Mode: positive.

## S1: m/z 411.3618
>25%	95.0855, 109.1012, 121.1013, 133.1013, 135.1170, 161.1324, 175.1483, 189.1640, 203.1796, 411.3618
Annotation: Level 3: related to the [M+H-H2O]+ ion of Beta-Boswellic acid, CC1CCC2(C)CCC3(C)C(=CCC4C5(C)CCC(O)C(C)(C(=O)O)C5CCC43C)C2C1C, with -CO (-27.9949 Da). (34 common, 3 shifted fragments) Ion formula C29H47O+. The formula is firmer than the structure. tR 351 s.
Peaks:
- 95.0855 C7H11+
- 109.1012 C8H13+
- 121.1013 C9H13+
- 133.1013 C10H13+
- 135.1170 C10H15+
- 161.1324 C12H17+
- 175.1483 C13H19+
- 189.1640 C14H21+
- 203.1796 C15H23+
- 411.3618 C29H47O+ precursor

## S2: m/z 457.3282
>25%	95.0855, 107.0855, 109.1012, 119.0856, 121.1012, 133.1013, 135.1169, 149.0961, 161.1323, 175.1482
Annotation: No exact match. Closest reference: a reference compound, CC(=CCCC(C)C1CCC2(C)C3=CCC4C(C)(C)C(=O)CCC4(C)C3CCC12C)C(=O)O ([M+H]+ 455.3520), shifted by +1.9793 (+O -CH2). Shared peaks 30, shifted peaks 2. That gives C29H44O4 ([M+H]+). The formula is firmer than the structure. tR 313 s.
Peaks:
- 95.0855 C7H11+
- 107.0855 C8H11+
- 109.1012 C8H13+
- 119.0856 C9H11+
- 121.1012 C9H13+
- 133.1013 C10H13+
- 135.1169 C10H15+
- 149.0961 C10H13O+
- 161.1323 C12H17+
- 175.1482 C13H19+

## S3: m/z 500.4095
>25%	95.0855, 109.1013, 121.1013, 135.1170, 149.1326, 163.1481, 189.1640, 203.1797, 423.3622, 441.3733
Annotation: Ion formula probably C32H54NO3+. Confidence 0.76. tR 335 s.
Peaks:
- 95.0855 C7H11+
- 109.1013 C8H13+
- 121.1013 C9H13+
- 135.1170 C10H15+
- 149.1326 C11H17+
- 163.1481 C12H19+
- 189.1640 C14H21+
- 203.1797 C15H23+
- 423.3622 C30H47O+ loss of C2H7NO2
- 441.3733 C30H49O2+ loss of C2H5NO

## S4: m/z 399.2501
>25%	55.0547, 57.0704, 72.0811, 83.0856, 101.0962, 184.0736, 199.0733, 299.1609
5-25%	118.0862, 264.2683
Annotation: Not annotated. tR 321 s.

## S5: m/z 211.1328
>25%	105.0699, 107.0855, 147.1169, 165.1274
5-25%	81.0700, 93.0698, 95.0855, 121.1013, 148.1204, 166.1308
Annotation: Level 3: related to the [M+H-H2O]+ ion of Sebacic acid, O=C(O)CCCCCCCCC(=O)O, with +C2H2 (+26.0157 Da). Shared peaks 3, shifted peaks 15. That gives C12H19O3+. Treat the relationship as a lead only. tR 224 s.
Peaks:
- 81.0700 C6H9+ loss of C6H10O3
- 93.0698 C7H9+ loss of C5H10O3
- 95.0855 C7H11+ loss of C5H8O3
- 105.0699 C8H9+ loss of C4H10O3
- 107.0855 C8H11+ loss of C4H8O3
- 121.1013 C9H13+ loss of C3H6O3
- 147.1169 C11H15+ loss of CH2O2 + H2O
- 165.1274 C11H17O+ loss of CH2O2

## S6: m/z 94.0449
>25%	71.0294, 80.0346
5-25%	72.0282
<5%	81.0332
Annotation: Not annotated. tR 259 s.

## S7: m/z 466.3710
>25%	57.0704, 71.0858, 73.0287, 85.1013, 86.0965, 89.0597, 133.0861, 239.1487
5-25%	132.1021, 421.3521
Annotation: Composition C24H52NO7+; not identified further. Confidence 0.90. tR 344 s.
Peaks:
- 57.0704 C4H9+
- 71.0858 C5H11+
- 73.0287 C3H5O2+
- 85.1013 C6H13+
- 239.1487 C10H23O6+
- 421.3521 C23H49O6+ loss of CH3NO

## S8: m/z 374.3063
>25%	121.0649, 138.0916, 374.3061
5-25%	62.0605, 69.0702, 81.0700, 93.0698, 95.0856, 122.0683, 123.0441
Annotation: Composition C24H40NO2+; not identified further. Confidence 1.00. tR 336 s.
Peaks:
- 62.0605 C2H8NO+
- 69.0702 C5H9+
- 81.0700 C6H9+
- 93.0698 C7H9+
- 95.0856 C7H11+
- 121.0649 C8H9O+
- 123.0441 C7H7O2+
- 138.0916 C8H12NO+
- 374.3061 C24H40NO2+ precursor

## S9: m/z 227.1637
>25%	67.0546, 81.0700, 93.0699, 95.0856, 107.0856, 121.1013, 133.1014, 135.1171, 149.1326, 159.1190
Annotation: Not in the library, but it fragments like FA 18:3;O offset by -68.0626 = -C5H8. (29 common, 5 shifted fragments) Formula C13H22O3, [M+H]+. The formula is firmer than the structure. tR 273 s.
Peaks:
- 67.0546 C5H7+ loss of C8H16O3
- 81.0700 C6H9+ loss of C7H14O3
- 93.0699 C7H9+ loss of C6H14O3
- 95.0856 C7H11+ loss of C6H12O3
- 107.0856 C8H11+ loss of C5H12O3
- 121.1013 C9H13+ loss of C4H10O3
- 133.1014 C10H13+ loss of C3H10O3
- 135.1171 C10H15+ loss of C3H8O3
- 149.1326 C11H17+ loss of C2H6O3

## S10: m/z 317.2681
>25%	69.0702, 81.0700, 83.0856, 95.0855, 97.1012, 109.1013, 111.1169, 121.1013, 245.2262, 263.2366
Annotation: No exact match. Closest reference: FA 18:1;O2 ([M+H]+ 315.2530), shifted by +2.0157 (+H2). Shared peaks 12, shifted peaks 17. So [M+H]+ of C18H36O4. The link is tentative. tR 274 s.
Peaks:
- 69.0702 C5H9+
- 81.0700 C6H9+
- 83.0856 C6H11+
- 95.0855 C7H11+
- 97.1012 C7H13+
- 109.1013 C8H13+
- 111.1169 C8H15+
- 121.1013 C9H13+ loss of C9H24O4
- 263.2366 C18H31O+ loss of 3 H2O

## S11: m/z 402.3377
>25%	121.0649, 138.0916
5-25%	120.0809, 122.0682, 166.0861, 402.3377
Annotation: Ion C26H44NO2+, likely [M+H]+ of C26H43NO2; structure open. Likely class: Phenols. Confidence 0.92. tR 346 s.
Peaks:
- 120.0809 C8H10N+
- 121.0649 C8H9O+
- 138.0916 C8H12NO+
- 166.0861 C9H12NO2+
- 402.3377 C26H44NO2+ precursor

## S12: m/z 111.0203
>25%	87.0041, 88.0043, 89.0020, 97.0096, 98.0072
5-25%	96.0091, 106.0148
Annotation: Unassigned. tR 299 s.

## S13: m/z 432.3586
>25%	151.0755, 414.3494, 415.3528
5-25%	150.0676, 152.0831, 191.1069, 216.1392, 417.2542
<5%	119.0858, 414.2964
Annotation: Formula C26H45N3O2 ([M+H]+), rings plus double bonds: 6. No structure assigned. tR 354 s.
Peaks:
- 119.0858 C9H11+
- 151.0755 C9H11O2+
- 191.1069 C12H15O2+
- 216.1392 C14H18NO+
- 414.3494 C26H44N3O+ loss of H2O

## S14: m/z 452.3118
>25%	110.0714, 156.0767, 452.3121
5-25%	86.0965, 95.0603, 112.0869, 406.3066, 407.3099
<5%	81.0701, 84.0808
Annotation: Ion C24H42N3O5+, likely [M+H]+ of C24H41N3O5; structure open. Confidence 0.91. tR 212 s.
Peaks:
- 81.0701 C6H9+
- 84.0808 C5H10N+
- 86.0965 C5H12N+
- 95.0603 C5H7N2+
- 110.0714 C5H8N3+
- 112.0869 C5H10N3+
- 156.0767 C6H10N3O2+
- 406.3066 C23H40N3O3+ loss of CH2O2
- 452.3121 C24H42N3O5+ precursor
Chance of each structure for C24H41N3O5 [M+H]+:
- 0.12 O=C(O)CCCCCCCCCCCCCCCCC(=O)NC(Cc1cnc[nH]1)C(=O)O (in silico)
- 0.04 O=C(CCCCCCCC1OC1CCCCCCCCO)NC(Cc1cnc[nH]1)C(=O)O (in silico)
- 0.84 not listed

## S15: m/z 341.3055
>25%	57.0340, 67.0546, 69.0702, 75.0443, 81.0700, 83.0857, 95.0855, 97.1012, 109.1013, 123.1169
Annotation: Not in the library, but it fragments like FA 22:1 offset by +1.9793 = +O -CH2. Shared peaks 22, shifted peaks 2. Likely C21H40O3, observed as [M+H]+. The formula is firmer than the structure. tR 330 s.
Peaks:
- 57.0340 C3H5O+
- 67.0546 C5H7+
- 69.0702 C5H9+
- 81.0700 C6H9+
- 83.0857 C6H11+
- 95.0855 C7H11+
- 97.1012 C7H13+
- 109.1013 C8H13+
- 123.1169 C9H15+

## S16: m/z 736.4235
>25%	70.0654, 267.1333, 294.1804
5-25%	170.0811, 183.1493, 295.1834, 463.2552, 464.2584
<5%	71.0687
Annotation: Unknown. tR 231 s.

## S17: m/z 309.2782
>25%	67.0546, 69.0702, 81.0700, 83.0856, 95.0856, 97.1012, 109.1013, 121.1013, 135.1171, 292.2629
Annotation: Composition C20H37O2+; not identified further. Confidence 1.00. tR 333 s.
Peaks:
- 67.0546 C5H7+
- 69.0702 C5H9+
- 81.0700 C6H9+
- 83.0856 C6H11+
- 95.0856 C7H11+
- 97.1012 C7H13+
- 109.1013 C8H13+
- 121.1013 C9H13+ loss of C11H24O2
- 135.1171 C10H15+ loss of C10H22O2

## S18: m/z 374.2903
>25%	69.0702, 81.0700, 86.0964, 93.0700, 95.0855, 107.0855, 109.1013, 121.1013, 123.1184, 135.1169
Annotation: Composition C20H40NO5+; not identified further. Confidence 0.98. tR 219 s.
Peaks:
- 69.0702 C5H9+
- 81.0700 C6H9+
- 93.0700 C7H9+
- 95.0855 C7H11+
- 107.0855 C8H11+
- 109.1013 C8H13+
- 121.1013 C9H13+
- 135.1169 C10H15+

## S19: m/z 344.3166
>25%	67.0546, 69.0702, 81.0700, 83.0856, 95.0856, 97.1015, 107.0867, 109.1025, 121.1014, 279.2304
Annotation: Ion formula probably C20H42NO3+. Confidence 0.78. tR 333 s.
Peaks:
- 67.0546 C5H7+
- 69.0702 C5H9+
- 81.0700 C6H9+
- 83.0856 C6H11+
- 95.0856 C7H11+
- 97.1015 C7H13+
- 107.0867 C8H11+
- 109.1025 C8H13+
- 121.1014 C9H13+

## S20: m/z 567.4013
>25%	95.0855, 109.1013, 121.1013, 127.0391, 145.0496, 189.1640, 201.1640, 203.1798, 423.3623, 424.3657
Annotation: Composition C36H55O5+; not identified further. Confidence 0.97. tR 342 s.
Peaks:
- 95.0855 C7H11+
- 109.1013 C8H13+
- 121.1013 C9H13+
- 127.0391 C6H7O3+
- 145.0496 C6H9O4+
- 189.1640 C14H21+
- 201.1640 C15H21+
- 203.1798 C15H23+
- 423.3623 C30H47O+ loss of C6H8O4

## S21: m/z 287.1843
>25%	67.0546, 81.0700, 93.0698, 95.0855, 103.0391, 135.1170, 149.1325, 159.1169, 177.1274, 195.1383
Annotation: Composition C15H27O5+; not identified further. Confidence 0.97. tR 228 s.
Peaks:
- 67.0546 C5H7+
- 81.0700 C6H9+
- 93.0698 C7H9+ loss of C8H18O5
- 95.0855 C7H11+ loss of C8H16O5
- 103.0391 C4H7O3+ loss of C11H20O2
- 135.1170 C10H15+ loss of C5H12O5
- 149.1325 C11H17+ loss of C4H10O5
- 159.1169 C12H15+ loss of C3H12O5
- 177.1274 C12H17O+ loss of C3H10O4
- 195.1383 C12H19O2+ loss of C3H8O3

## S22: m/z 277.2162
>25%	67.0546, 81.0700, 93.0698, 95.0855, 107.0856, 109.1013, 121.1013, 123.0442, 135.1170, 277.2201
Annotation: No annotation. tR 273 s.

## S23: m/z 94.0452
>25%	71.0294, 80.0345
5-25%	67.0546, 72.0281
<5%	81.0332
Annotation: Unknown. tR 282 s.

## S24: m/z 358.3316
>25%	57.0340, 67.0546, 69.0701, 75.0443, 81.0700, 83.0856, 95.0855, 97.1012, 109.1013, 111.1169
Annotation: Ion C21H44NO3+, likely [M+NH4]+ of C21H40O3; structure open. Confidence 0.90. tR 330 s.
Peaks:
- 57.0340 C3H5O+
- 67.0546 C5H7+
- 69.0701 C5H9+
- 75.0443 C3H7O2+
- 81.0700 C6H9+
- 83.0856 C6H11+
- 95.0855 C7H11+
- 97.1012 C7H13+
- 109.1013 C8H13+
- 111.1169 C8H15+

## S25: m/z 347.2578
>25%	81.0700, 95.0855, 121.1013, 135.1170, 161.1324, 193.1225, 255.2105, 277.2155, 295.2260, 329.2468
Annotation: Composition C22H35O3+; not identified further. Confidence 1.00. tR 243 s.
Peaks:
- 81.0700 C6H9+
- 95.0855 C7H11+
- 121.1013 C9H13+
- 135.1170 C10H15+
- 161.1324 C12H17+ loss of C10H18O3
- 193.1225 C12H17O2+ loss of C10H18O
- 255.2105 C19H27+ loss of C3H8O3
- 277.2155 C18H29O2+ loss of C4H6O
- 295.2260 C18H31O3+ loss of C4H4
- 329.2468 C22H33O2+ loss of H2O

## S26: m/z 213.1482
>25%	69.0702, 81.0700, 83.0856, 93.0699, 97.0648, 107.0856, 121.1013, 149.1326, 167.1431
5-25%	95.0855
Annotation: Dodecanedioic acid, C12H22O4, [M+H-H2O]+, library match (level 2). SMILES O=C(O)CCCCCCCCCCC(=O)O Chain isomers are possible. tR 236 s.
Peaks:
- 69.0702 C5H9+ loss of C7H12O3
- 81.0700 C6H9+ loss of C6H12O3
- 83.0856 C6H11+ loss of C6H10O3
- 93.0699 C7H9+ loss of C5H12O3
- 95.0855 C7H11+ loss of C5H10O3
- 97.0648 C6H9O+ loss of C6H12O2
- 107.0856 C8H11+ loss of C4H10O3
- 121.1013 C9H13+ loss of C3H8O3
- 149.1326 C11H17+ loss of CH2O2 + H2O
- 167.1431 C11H19O+ loss of CH2O2

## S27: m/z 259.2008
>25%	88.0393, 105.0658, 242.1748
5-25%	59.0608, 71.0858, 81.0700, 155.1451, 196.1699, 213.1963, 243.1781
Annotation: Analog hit: Asn-C10:0 | CCCCCCCCCC(=O)NC(CC(N)=O)C(=O)O | [M+H]+ | delta -27.9949 | -CO. 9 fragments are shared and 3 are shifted. That gives C13H26N2O3 ([M+H]+). The link is tentative. tR 212 s.
Peaks:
- 59.0608 C2H7N2+
- 71.0858 C5H11+ loss of C8H16N2O3
- 81.0700 C6H9+ loss of C7H18N2O3
- 88.0393 C3H6NO2+ loss of C10H21NO
- 105.0658 C3H9N2O2+ loss of C10H18O
- 242.1748 C13H24NO3+ loss of NH3

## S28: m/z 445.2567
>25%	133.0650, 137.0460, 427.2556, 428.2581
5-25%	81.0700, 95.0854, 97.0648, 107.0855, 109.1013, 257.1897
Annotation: Composition C26H37O6+; not identified further. Confidence 0.97. tR 255 s.
Peaks:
- 81.0700 C6H9+
- 95.0854 C7H11+
- 97.0648 C6H9O+
- 107.0855 C8H11+
- 109.1013 C8H13+
- 133.0650 C9H9O+
- 257.1897 C18H25O+ loss of C8H12O5

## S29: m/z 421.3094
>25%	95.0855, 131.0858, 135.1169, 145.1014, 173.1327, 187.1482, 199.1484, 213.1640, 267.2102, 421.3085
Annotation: Composition C29H41O2+; not identified further. Confidence 0.99. tR 264 s.
Peaks:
- 95.0855 C7H11+
- 131.0858 C10H11+
- 135.1169 C10H15+
- 145.1014 C11H13+
- 173.1327 C13H17+
- 187.1482 C14H19+
- 199.1484 C15H19+
- 213.1640 C16H21+
- 267.2102 C20H27+ loss of C9H14O2
- 421.3085 C29H41O2+ precursor

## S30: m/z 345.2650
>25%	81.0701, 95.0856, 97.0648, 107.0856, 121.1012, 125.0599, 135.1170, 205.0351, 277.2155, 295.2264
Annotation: Ion C19H37O5+, likely [M+H]+ of C19H36O5; structure open. Confidence 0.94. tR 287 s.
Peaks:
- 81.0701 C6H9+
- 95.0856 C7H11+
- 97.0648 C6H9O+
- 107.0856 C8H11+
- 121.1012 C9H13+
- 125.0599 C7H9O2+
- 135.1170 C10H15+
- 277.2155 C18H29O2+ loss of CH8O3
- 295.2264 C18H31O3+ loss of CH6O2

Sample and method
Sample origin: Mus musculus
Mass spectrometer: Q-Exactive
Preparation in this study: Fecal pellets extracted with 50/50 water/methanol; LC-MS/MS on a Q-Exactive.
Treatment: room air control
Genotype: LDLR knockout
Medium: high-fat diet
Setting: On counter
Time: collection 1
Dose: 8 weeks
Cage: 4
Material: feces
Latitude and longitude as deposited: 32.84 N, 117.26 W
Extract: 50/50 water/methanol
Dataset: Mouse Fecal Metabolites
